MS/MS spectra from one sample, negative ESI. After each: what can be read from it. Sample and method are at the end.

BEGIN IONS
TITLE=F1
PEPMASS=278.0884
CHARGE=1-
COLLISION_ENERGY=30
146.045 100 C5H8NO4-
128.034 28 C5H6NO3-
102.055 17 C4H8NO2-
72.992 10 C2HO3-
200.056 8 C8H10NO5-
144.065 7 C6H10NO3-
59.012 6 C2H3O2-
103.002 5 C3H3O4-
114.018 5 C4H4NO3-
113.023 4
END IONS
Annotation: C10H16NO8-; most likely C10H17NO8 as [M-H]-. No structure assigned. Confidence 0.96. It comes off at 1.4 min.

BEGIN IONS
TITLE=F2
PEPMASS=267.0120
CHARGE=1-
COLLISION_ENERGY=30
148.006 100 C4H6NO3S-
74.005 72 C2H4NS-
102.000 57 C3H4NOS-
151.983 46 C3H6NO2S2-
120.011 27 C3H6NO2S-
86.023 24 C3H4NO2-
70.028 24 C3H4NO-
114.018 20 C4H4NO3-
64.951 6 HS2-
185.129 4
END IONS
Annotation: The ion is C7H11N2O5S2-. Likely class: Carboxylic acids and derivatives. Confidence 1.00. It comes off at 1.4 min.

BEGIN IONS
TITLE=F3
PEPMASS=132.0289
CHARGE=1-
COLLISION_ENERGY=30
88.039 100 C3H6NO2-
115.002 80 C4H3O4-
132.029 52 C4H6NO4- (precursor)
71.012 34 C3H3O2-
96.968 32
70.028 12 C3H4NO-
59.012 11 C2H3O2-
102.018 10 C3H4NO3-
114.018 9 C4H4NO3-
72.992 6 C2HO3-
END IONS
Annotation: The ion is C4H6NO4-. Confidence 0.92. It comes off at 1.4 min.

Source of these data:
Organism: Mus musculus
Mass spectrometer: Thermo Q Exactive Orbitrap
Time: day 21 after surgery
Treatment: unilateral ischemia-reperfusion (UIR)
Method: negative mode
Material: kidney
Strain: C57BL/6
This injection: surgery: UIR
Dataset: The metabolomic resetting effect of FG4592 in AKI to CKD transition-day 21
